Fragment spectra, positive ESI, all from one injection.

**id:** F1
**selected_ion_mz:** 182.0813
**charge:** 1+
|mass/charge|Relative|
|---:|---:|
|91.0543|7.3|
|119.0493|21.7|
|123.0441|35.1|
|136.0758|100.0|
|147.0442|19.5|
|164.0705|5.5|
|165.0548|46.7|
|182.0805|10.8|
[M+H]+ of Tyrosine (C9H11NO3); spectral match. NC(Cc1ccc(O)cc1)C(=O)O Stereochemistry is not determined. (Carboxylic acids and derivatives). Observed at 0.9 min.
Assigned peaks: 91.0543 C7H7+ (loss of C2H5NO3) | 119.0493 C8H7O+ (loss of CH5NO2) | 123.0441 C7H7O2+ (loss of C2H5NO) | 136.0758 C8H10NO+ (loss of CH2O2) | 147.0442 C9H7O2+ (loss of H2O + NH3) | 165.0548 C9H9O3+ (loss of NH3) | 182.0805 precursor

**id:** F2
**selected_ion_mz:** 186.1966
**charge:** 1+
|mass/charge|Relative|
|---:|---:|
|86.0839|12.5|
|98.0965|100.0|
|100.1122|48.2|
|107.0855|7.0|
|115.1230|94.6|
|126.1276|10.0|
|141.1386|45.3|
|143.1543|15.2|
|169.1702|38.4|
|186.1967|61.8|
C10H24N3+; most likely C10H23N3 as [M+H]+. No structure assigned. Observed at 0.5 min.
Assigned peaks: 98.0965 C6H12N+ (loss of C4H12N2) | 100.1122 C6H14N+ (loss of C4H10N2) | 115.1230 C6H15N2+ (loss of C4H9N) | 126.1276 C8H16N+ (loss of C2H8N2) | 141.1386 C8H17N2+ (loss of C2H7N) | 143.1543 C8H19N2+ (loss of C2H5N) | 169.1702 C10H21N2+ (loss of NH3) | 186.1967 precursor

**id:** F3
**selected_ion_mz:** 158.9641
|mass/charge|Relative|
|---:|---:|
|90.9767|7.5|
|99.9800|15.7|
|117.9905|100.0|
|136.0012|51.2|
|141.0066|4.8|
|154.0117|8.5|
Not annotated. Observed at 0.6 min.

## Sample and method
Source given for the study: Ocean Environmental Samples
Acquired on: Q Exactive
Sample: method: Q Exactive
Project: 220420 EcoHABMBARI0421 EnvMetabOrbi
